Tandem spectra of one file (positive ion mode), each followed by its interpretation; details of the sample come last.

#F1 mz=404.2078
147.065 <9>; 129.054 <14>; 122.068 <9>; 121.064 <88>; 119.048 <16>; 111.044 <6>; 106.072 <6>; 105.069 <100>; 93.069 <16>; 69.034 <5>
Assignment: Composition C22H30NO6+; not identified further. (p = 1.00). Retention time: 319 s.
Peak assignments: 69.034 C4H5O+ | 93.069 C7H9+ | 105.069 C8H9+ | 111.044 C6H7O2+ | 119.048 C8H7O+ | 121.064 C8H9O+ | 129.054 C6H9O3+ | 147.065 C6H11O4+

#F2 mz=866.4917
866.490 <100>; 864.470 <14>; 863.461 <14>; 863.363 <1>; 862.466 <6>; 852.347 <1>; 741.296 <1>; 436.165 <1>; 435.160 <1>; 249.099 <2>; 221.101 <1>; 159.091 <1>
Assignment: Unknown. Retention time: 228 s.

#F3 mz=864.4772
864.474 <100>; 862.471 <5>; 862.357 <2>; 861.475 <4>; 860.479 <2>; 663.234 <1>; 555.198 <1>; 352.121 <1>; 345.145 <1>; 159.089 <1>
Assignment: Unassigned. Retention time: 236 s.

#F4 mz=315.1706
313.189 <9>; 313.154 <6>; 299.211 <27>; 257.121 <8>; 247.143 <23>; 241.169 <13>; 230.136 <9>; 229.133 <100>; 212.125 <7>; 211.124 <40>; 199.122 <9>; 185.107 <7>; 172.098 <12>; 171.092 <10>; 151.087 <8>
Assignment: Unknown. Retention time: 233 s.

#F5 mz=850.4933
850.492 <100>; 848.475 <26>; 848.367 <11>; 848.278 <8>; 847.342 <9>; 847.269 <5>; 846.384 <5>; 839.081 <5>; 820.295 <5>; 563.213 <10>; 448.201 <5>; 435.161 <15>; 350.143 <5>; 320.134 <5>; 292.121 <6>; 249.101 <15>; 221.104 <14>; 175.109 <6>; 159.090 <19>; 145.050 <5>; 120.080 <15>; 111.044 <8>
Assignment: Unassigned. Retention time: 228 s.

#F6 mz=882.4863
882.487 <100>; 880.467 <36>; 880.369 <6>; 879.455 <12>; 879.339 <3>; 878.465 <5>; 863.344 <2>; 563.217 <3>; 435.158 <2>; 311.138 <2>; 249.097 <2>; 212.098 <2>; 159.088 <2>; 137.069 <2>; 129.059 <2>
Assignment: Unassigned. Retention time: 226 s.

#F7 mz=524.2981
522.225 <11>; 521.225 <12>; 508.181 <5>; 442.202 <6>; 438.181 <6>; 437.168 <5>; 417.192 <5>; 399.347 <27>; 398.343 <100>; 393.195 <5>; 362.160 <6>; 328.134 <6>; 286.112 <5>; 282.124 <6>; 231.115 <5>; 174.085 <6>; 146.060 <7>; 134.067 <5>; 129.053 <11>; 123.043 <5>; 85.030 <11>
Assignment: Unassigned. Retention time: 236 s.

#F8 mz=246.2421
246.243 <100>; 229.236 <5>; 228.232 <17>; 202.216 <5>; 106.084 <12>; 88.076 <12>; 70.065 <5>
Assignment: Composition C14H32NO2+; not identified further. (p = 1.00). Retention time: 273 s.
Peak assignments: 202.216 C12H28NO+ (C2H4O lost) | 228.232 C14H30NO+ (H2O lost) | 246.243 C14H32NO2+ precursor

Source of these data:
Organism: Solanum tuberosum
Mass spectrometer: maXis
Preparation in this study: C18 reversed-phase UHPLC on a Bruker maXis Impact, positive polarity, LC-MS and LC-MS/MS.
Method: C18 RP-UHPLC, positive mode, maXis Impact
Study: Food potato 2018
Keywords: Food, potato
